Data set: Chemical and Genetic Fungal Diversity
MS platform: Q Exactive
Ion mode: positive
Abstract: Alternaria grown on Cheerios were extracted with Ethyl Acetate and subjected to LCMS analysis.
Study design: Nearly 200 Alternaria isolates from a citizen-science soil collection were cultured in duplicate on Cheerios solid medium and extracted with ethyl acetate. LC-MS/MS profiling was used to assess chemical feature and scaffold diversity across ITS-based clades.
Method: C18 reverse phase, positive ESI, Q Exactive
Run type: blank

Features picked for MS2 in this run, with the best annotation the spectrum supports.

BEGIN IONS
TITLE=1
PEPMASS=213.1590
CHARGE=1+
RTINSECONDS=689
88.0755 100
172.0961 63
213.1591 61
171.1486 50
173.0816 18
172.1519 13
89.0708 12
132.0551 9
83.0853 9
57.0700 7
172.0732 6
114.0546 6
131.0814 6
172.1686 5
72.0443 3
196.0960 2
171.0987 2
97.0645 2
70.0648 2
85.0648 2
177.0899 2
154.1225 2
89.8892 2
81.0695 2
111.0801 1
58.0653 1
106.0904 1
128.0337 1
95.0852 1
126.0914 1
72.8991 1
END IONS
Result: Ion C11H21N2O2+, likely [M+H]+ of C11H20N2O2; structure open. (p = 0.93).
Fragment ions: m/z 57.0700 C4H9+; m/z 83.0853 C6H11+; m/z 88.0755 C4H10NO+; m/z 89.0708 C3H9N2O+; m/z 114.0546 C5H8NO2+ (loss of C6H13N); m/z 131.0814 C5H11N2O2+ (loss of C6H10); m/z 171.1486 C9H19N2O+ (loss of C2H2O); m/z 213.1591 C11H21N2O2+ (precursor)

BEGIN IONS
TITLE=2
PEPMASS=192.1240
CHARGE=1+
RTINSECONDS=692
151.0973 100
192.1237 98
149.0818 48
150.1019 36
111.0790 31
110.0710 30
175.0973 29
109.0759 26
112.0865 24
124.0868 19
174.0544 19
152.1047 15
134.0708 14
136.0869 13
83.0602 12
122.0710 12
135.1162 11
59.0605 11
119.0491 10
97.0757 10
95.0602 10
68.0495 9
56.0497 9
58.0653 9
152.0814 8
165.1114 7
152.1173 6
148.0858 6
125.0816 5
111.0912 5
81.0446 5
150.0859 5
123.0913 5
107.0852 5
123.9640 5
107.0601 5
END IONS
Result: Best ion formula, uncertain: C9H14N5+. (p = 0.88).
Fragment ions: m/z 56.0497 C3H6N+; m/z 58.0653 C3H8N+; m/z 59.0605 C2H7N2+; m/z 68.0495 C4H6N+; m/z 81.0446 C4H5N2+; m/z 83.0602 C4H7N2+; m/z 95.0602 C5H7N2+ (loss of C4H7N3); m/z 97.0757 C5H9N2+ (loss of C4H5N3); m/z 107.0601 C6H7N2+ (loss of C3H7N3); m/z 109.0759 C6H9N2+ (loss of C3H5N3); m/z 110.0710 C5H8N3+ (loss of C4H6N2); m/z 111.0912 C6H11N2+ (loss of C3H3N3); m/z 112.0865 C5H10N3+ (loss of C4H4N2); m/z 122.0710 C6H8N3+ (loss of C3H6N2); m/z 123.0913 C7H11N2+ (loss of C2H3N3); m/z 124.0868 C6H10N3+ (loss of C3H4N2); m/z 125.0816 C5H9N4+ (loss of C4H5N); m/z 134.0708 C7H8N3+ (loss of C2H6N2); m/z 136.0869 C7H10N3+ (loss of C2H4N2); m/z 148.0858 C8H10N3+ (loss of CH4N2); m/z 149.0818 C7H9N4+ (loss of C2H5N); m/z 150.1019 C8H12N3+ (loss of CH2N2); m/z 151.0973 C7H11N4+ (loss of C2H3N); m/z 152.1047 C7H12N4+•; m/z 152.1173 C8H14N3+ (loss of CN2); m/z 175.0973 C9H11N4+ (loss of NH3); m/z 192.1237 C9H14N5+ (precursor)

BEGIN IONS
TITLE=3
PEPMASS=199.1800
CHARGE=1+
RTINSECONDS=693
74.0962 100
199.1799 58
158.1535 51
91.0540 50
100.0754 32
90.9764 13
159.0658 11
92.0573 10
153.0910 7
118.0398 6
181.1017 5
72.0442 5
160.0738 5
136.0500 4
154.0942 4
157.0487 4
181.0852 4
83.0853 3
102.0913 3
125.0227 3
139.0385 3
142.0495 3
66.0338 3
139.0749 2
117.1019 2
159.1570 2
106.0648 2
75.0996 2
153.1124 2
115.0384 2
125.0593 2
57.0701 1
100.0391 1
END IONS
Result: The ion is C11H23N2O+. (p = 0.99).
Fragment ions: m/z 72.0442 C3H6NO+; m/z 74.0962 C4H12N+; m/z 91.0540 C7H7+; m/z 100.0754 C5H10NO+ (loss of C6H13N); m/z 158.1535 C9H20NO+ (loss of C2H3N); m/z 199.1799 C11H23N2O+ (precursor)

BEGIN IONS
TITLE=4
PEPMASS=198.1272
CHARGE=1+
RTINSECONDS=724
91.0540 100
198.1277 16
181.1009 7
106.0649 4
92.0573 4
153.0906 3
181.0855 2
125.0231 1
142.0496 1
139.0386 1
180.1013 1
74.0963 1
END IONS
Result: The ion is C14H16N+. Class: Benzene and substituted derivatives. (p = 1.00).
Fragment ions: m/z 91.0540 C7H7+; m/z 106.0649 C7H8N+ (loss of C7H8); m/z 181.1009 C14H13+ (loss of NH3); m/z 198.1277 C14H16N+ (precursor)

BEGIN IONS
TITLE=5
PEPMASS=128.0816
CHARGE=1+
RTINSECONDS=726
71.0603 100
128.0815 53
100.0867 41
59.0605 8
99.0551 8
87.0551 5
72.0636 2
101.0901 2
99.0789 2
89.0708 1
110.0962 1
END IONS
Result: Ion C5H10N3O+, likely [M+H]+ of C5H9N3O; structure open. (p = 0.98).
Fragment ions: m/z 59.0605 C2H7N2+ (loss of C3H3NO); m/z 71.0603 C3H7N2+ (loss of C2H3NO); m/z 87.0551 C3H7N2O+ (loss of C2H3N); m/z 99.0551 C4H7N2O+ (loss of CH3N); m/z 100.0867 C4H10N3+ (loss of CO); m/z 128.0815 C5H10N3O+ (precursor)

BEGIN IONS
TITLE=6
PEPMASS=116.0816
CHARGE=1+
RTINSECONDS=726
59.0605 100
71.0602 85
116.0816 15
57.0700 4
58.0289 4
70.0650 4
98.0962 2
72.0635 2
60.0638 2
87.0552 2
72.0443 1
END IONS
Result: Ion C4H10N3O+, likely [M+H]+ of C4H9N3O; structure open. (p = 0.95).
Fragment ions: m/z 58.0289 C2H4NO+ (loss of C2H6N2); m/z 59.0605 C2H7N2+ (loss of C2H3NO); m/z 71.0602 C3H7N2+ (loss of CH3NO); m/z 116.0816 C4H10N3O+ (precursor)
Ranked candidates for C4H9N3O [M+H]+: 5-amino-1,3-diazinan-4-one, NC1CNCNC1=O: 13%; not listed: 87%
